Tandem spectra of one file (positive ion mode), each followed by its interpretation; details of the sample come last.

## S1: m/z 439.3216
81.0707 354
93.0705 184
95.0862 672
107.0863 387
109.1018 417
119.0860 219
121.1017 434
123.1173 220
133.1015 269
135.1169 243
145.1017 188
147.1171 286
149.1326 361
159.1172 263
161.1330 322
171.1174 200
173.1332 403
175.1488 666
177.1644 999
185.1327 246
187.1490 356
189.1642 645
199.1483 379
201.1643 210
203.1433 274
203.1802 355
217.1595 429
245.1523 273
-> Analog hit: Betulonic acid | C=C(C)C1CCC2(C(=O)O)CCC3(C)C(CCC4C5(C)CCC(=O)C(C)(C)C5CCC43C)C12 | [M+H]+ | delta -16.0313 | -CH4. (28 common, 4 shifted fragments) Ion C29H43O3+, neutral C29H42O3. The link is tentative. RT = 15.9 min.
Annotated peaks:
- m/z 81.0707 C6H9+
- m/z 93.0705 C7H9+
- m/z 95.0862 C7H11+
- m/z 107.0863 C8H11+
- m/z 109.1018 C8H13+
- m/z 119.0860 C9H11+
- m/z 121.1017 C9H13+
- m/z 123.1173 C9H15+
- m/z 133.1015 C10H13+
- m/z 135.1169 C10H15+
- m/z 145.1017 C11H13+
- m/z 147.1171 C11H15+
- m/z 149.1326 C11H17+
- m/z 159.1172 C12H15+
- m/z 161.1330 C12H17+
- m/z 171.1174 C13H15+
- m/z 173.1332 C13H17+
- m/z 175.1488 C13H19+
- m/z 177.1644 C13H21+
- m/z 185.1327 C14H17+
- m/z 187.1490 C14H19+
- m/z 189.1642 C14H21+
- m/z 199.1483 C15H19+
- m/z 201.1643 C15H21+
- m/z 203.1802 C15H23+

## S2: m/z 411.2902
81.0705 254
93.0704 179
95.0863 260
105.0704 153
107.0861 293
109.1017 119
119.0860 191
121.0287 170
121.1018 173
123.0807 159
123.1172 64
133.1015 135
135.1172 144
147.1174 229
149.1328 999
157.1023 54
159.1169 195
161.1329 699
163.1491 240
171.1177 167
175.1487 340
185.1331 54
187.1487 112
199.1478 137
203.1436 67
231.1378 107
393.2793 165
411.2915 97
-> The ion is C27H39O3+. Confidence 1.00. RT = 15.9 min.
Annotated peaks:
- m/z 81.0705 C6H9+
- m/z 93.0704 C7H9+
- m/z 95.0863 C7H11+
- m/z 105.0704 C8H9+
- m/z 107.0861 C8H11+
- m/z 109.1017 C8H13+
- m/z 119.0860 C9H11+
- m/z 121.0287 C7H5O2+
- m/z 121.1018 C9H13+
- m/z 123.0807 C8H11O+
- m/z 123.1172 C9H15+
- m/z 133.1015 C10H13+
- m/z 135.1172 C10H15+
- m/z 147.1174 C11H15+
- m/z 149.1328 C11H17+
- m/z 157.1023 C12H13+
- m/z 159.1169 C12H15+
- m/z 161.1329 C12H17+
- m/z 163.1491 C12H19+
- m/z 171.1177 C13H15+
- m/z 175.1487 C13H19+
- m/z 185.1331 C14H17+
- m/z 187.1487 C14H19+
- m/z 203.1436 C14H19O+
- m/z 231.1378 C15H19O2+
- m/z 393.2793 C27H37O2+ (H2O lost)
- m/z 411.2915 C27H39O3+ precursor

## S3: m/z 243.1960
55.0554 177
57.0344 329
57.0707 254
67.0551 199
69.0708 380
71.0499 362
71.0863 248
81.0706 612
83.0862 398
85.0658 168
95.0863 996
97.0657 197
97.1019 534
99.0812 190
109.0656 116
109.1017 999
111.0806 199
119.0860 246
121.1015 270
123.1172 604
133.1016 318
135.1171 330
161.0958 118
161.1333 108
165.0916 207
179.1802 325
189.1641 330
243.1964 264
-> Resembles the [M+H]+ spectrum of FA 18:2;O (m/z 297.2424); the precursor differs by -C4H6. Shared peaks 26, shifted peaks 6. Ion C14H27O3+, neutral C14H26O3. The link is tentative. RT = 15.9 min.
Annotated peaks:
- m/z 55.0554 C4H7+
- m/z 57.0344 C3H5O+
- m/z 57.0707 C4H9+
- m/z 67.0551 C5H7+
- m/z 69.0708 C5H9+
- m/z 71.0499 C4H7O+
- m/z 71.0863 C5H11+
- m/z 81.0706 C6H9+
- m/z 83.0862 C6H11+
- m/z 85.0658 C5H9O+
- m/z 95.0863 C7H11+
- m/z 97.0657 C6H9O+
- m/z 97.1019 C7H13+
- m/z 99.0812 C6H11O+
- m/z 109.1017 C8H13+
- m/z 111.0806 C7H11O+
- m/z 119.0860 C9H11+
- m/z 121.1015 C9H13+
- m/z 123.1172 C9H15+
- m/z 133.1016 C10H13+
- m/z 161.1333 C12H17+ (C2H10O3 lost)
- m/z 189.1641 C14H21+ (3 H2O lost)
- m/z 243.1964 C14H27O3+ precursor

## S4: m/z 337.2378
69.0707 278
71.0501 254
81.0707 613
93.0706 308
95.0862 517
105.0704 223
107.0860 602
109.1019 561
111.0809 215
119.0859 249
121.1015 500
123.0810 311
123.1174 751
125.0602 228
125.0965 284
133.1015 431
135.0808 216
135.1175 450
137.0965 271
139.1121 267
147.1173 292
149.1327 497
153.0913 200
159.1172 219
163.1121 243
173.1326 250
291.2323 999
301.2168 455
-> No annotation. RT = 15.9 min

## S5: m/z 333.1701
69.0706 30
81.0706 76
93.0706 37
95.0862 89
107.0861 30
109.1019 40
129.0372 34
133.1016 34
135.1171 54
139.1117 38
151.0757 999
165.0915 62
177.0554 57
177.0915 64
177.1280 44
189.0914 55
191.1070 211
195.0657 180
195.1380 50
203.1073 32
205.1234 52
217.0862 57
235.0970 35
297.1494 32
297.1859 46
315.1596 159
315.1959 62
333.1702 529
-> The ion is C19H25O5+. Confidence 0.99. RT = 15.9 min.
Annotated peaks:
- m/z 81.0706 C6H9+
- m/z 95.0862 C7H11+
- m/z 135.1171 C10H15+
- m/z 151.0757 C9H11O2+
- m/z 165.0915 C10H13O2+
- m/z 177.0554 C10H9O3+
- m/z 177.0915 C11H13O2+
- m/z 177.1280 C12H17O+
- m/z 189.0914 C12H13O2+
- m/z 191.1070 C12H15O2+
- m/z 195.0657 C10H11O4+
- m/z 195.1380 C12H19O2+
- m/z 205.1234 C13H17O2+
- m/z 217.0862 C13H13O3+
- m/z 315.1596 C19H23O4+ (H2O lost)
- m/z 333.1702 C19H25O5+ precursor

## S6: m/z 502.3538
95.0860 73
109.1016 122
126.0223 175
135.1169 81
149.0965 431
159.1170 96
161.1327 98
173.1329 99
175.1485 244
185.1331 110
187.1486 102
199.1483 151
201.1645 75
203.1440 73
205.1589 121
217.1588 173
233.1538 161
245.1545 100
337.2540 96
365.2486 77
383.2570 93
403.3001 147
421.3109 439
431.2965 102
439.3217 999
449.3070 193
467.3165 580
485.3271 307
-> C30H48NO5+; most likely C30H44O5 as [M+NH4]+. No structure assigned. Confidence 0.96. RT = 15.9 min.
Annotated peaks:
- m/z 95.0860 C7H11+
- m/z 109.1016 C8H13+
- m/z 135.1169 C10H15+
- m/z 149.0965 C10H13O+
- m/z 159.1170 C12H15+
- m/z 161.1327 C12H17+
- m/z 173.1329 C13H17+
- m/z 175.1485 C13H19+
- m/z 185.1331 C14H17+
- m/z 187.1486 C14H19+
- m/z 199.1483 C15H19+
- m/z 201.1645 C15H21+
- m/z 203.1440 C14H19O+
- m/z 205.1589 C14H21O+
- m/z 217.1588 C15H21O+
- m/z 233.1538 C15H21O2+
- m/z 245.1545 C16H21O2+
- m/z 337.2540 C24H33O+
- m/z 403.3001 C29H39O+ (CH9NO4 lost)
- m/z 421.3109 C29H41O2+ (CH7NO3 lost)
- m/z 431.2965 C30H39O2+ (H9NO3 lost)
- m/z 439.3217 C29H43O3+ (CH5NO2 lost)
- m/z 449.3070 C30H41O3+ (2 H2O + NH3 lost)
- m/z 467.3165 C30H43O4+ (H2O + NH3 lost)
- m/z 485.3271 C30H45O5+ (NH3 lost)

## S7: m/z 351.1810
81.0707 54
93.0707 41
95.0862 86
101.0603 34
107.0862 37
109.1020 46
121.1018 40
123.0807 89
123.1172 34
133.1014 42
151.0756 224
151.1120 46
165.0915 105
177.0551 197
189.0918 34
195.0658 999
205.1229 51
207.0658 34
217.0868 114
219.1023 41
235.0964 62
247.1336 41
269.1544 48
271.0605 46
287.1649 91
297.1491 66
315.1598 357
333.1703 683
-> C19H27O6+; most likely C19H26O6 as [M+H]+. No structure assigned. Confidence 0.87. RT = 15.9 min.
Annotated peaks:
- m/z 81.0707 C6H9+
- m/z 93.0707 C7H9+
- m/z 95.0862 C7H11+
- m/z 109.1020 C8H13+
- m/z 123.0807 C8H11O+
- m/z 133.1014 C10H13+
- m/z 151.0756 C9H11O2+
- m/z 151.1120 C10H15O+
- m/z 165.0915 C10H13O2+
- m/z 177.0551 C10H9O3+
- m/z 195.0658 C10H11O4+
- m/z 205.1229 C13H17O2+
- m/z 217.0868 C13H13O3+
- m/z 219.1023 C13H15O3+
- m/z 235.0964 C13H15O4+
- m/z 247.1336 C15H19O3+
- m/z 269.1544 C18H21O2+ (CH6O4 lost)
- m/z 287.1649 C18H23O3+ (CH2O2 + H2O lost)
- m/z 297.1491 C19H21O3+ (3 H2O lost)
- m/z 315.1598 C19H23O4+ (2 H2O lost)
- m/z 333.1703 C19H25O5+ (H2O lost)

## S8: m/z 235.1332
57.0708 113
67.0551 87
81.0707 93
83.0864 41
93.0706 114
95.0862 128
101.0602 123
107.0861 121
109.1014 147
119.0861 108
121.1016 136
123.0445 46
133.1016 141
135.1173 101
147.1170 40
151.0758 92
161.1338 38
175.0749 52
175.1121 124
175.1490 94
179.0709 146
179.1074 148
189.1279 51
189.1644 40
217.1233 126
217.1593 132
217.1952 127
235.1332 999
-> The ion is C14H19O3+. Confidence 0.99. RT = 15.9 min.
Annotated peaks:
- m/z 57.0708 C4H9+
- m/z 67.0551 C5H7+
- m/z 81.0707 C6H9+
- m/z 83.0864 C6H11+
- m/z 93.0706 C7H9+
- m/z 95.0862 C7H11+
- m/z 101.0602 C5H9O2+
- m/z 107.0861 C8H11+
- m/z 109.1014 C8H13+
- m/z 119.0861 C9H11+
- m/z 121.1016 C9H13+
- m/z 123.0445 C7H7O2+
- m/z 133.1016 C10H13+
- m/z 135.1173 C10H15+
- m/z 147.1170 C11H15+ (C3H4O3 lost)
- m/z 151.0758 C9H11O2+ (C5H8O lost)
- m/z 161.1338 C12H17+ (C2H2O3 lost)
- m/z 175.1121 C12H15O+ (C2H4O2 lost)
- m/z 179.0709 C10H11O3+ (C4H8 lost)
- m/z 179.1074 C11H15O2+ (C3H4O lost)
- m/z 189.1279 C13H17O+ (CH2O2 lost)
- m/z 217.1233 C14H17O2+ (H2O lost)
- m/z 235.1332 C14H19O3+ precursor

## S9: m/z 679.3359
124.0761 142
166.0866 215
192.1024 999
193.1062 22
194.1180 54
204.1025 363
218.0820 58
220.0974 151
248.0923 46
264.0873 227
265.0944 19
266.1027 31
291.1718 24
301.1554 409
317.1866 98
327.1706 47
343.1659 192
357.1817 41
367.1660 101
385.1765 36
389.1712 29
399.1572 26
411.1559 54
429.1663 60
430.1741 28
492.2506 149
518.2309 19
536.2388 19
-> No confident match or formula. RT = 15.9 min

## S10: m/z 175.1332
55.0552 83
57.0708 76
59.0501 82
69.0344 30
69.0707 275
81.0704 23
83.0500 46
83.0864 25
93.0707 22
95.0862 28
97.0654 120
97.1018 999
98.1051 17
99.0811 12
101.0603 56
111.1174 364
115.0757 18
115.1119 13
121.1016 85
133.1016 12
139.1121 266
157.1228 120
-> C9H19O3+; most likely C9H18O3 as [M+H]+. No structure assigned. Confidence 0.99. RT = 16.0 min.
Ranked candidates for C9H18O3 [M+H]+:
- Nonanoic acid, 3-hydroxy-, (S)-, CCCCCCC(O)CC(=O)O 6%
- 3-hydroxy-4-methyloctanoic acid, CCCCC(C)C(O)CC(=O)O 5%
- not listed 89%
Annotated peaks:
- m/z 55.0552 C4H7+
- m/z 57.0708 C4H9+
- m/z 59.0501 C3H7O+
- m/z 69.0707 C5H9+
- m/z 83.0500 C5H7O+ (C4H12O2 lost)
- m/z 97.0654 C6H9O+ (C3H10O2 lost)
- m/z 97.1018 C7H13+ (C2H6O3 lost)
- m/z 101.0603 C5H9O2+ (C4H10O lost)
- m/z 111.1174 C8H15+ (CH2O2 + H2O lost)
- m/z 121.1016 C9H13+ (3 H2O lost)
- m/z 139.1121 C9H15O+ (2 H2O lost)
- m/z 157.1228 C9H17O2+ (H2O lost)

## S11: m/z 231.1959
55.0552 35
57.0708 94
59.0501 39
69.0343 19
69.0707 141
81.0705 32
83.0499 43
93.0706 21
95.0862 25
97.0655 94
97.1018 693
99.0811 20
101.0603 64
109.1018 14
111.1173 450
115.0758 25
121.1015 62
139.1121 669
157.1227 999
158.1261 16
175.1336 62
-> C13H27O3+; most likely C13H26O3 as [M+H]+. No structure assigned. Confidence 0.99. RT = 16.0 min.
Annotated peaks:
- m/z 57.0708 C4H9+
- m/z 69.0707 C5H9+
- m/z 83.0499 C5H7O+
- m/z 97.0655 C6H9O+
- m/z 97.1018 C7H13+
- m/z 101.0603 C5H9O2+
- m/z 111.1173 C8H15+
- m/z 121.1015 C9H13+
- m/z 157.1227 C9H17O2+ (C4H10O lost)
- m/z 175.1336 C9H19O3+ (C4H8 lost)

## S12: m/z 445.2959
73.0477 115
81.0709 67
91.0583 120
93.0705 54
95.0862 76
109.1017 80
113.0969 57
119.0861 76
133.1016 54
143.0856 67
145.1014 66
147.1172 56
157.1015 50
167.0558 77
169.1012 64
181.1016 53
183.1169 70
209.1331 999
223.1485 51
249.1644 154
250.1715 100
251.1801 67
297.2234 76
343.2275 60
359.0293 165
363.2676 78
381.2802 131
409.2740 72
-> Tentative composition C27H41O5+. Confidence 0.56. RT = 16.0 min.
Annotated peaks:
- m/z 81.0709 C6H9+
- m/z 93.0705 C7H9+
- m/z 95.0862 C7H11+
- m/z 109.1017 C8H13+
- m/z 113.0969 C7H13O+
- m/z 119.0861 C9H11+
- m/z 133.1016 C10H13+
- m/z 143.0856 C11H11+
- m/z 145.1014 C11H13+
- m/z 147.1172 C11H15+
- m/z 157.1015 C12H13+
- m/z 169.1012 C13H13+
- m/z 181.1016 C14H13+
- m/z 183.1169 C14H15+
- m/z 209.1331 C16H17+
- m/z 223.1485 C17H19+
- m/z 251.1801 C19H23+
- m/z 297.2234 C21H29O+
- m/z 343.2275 C22H31O3+
- m/z 381.2802 C26H37O2+ (CH2O2 + H2O lost)
- m/z 409.2740 C27H37O3+ (2 H2O lost)

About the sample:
Species: Mus musculus
Instrument: Q-Exactive
Study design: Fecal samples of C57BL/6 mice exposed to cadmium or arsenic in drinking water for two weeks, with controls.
Medium: drinking water
Method: nanoLC Q-Exactive positive DDA
Time: 2 weeks exposure
Material: feces
Strain: C57BL/6
Data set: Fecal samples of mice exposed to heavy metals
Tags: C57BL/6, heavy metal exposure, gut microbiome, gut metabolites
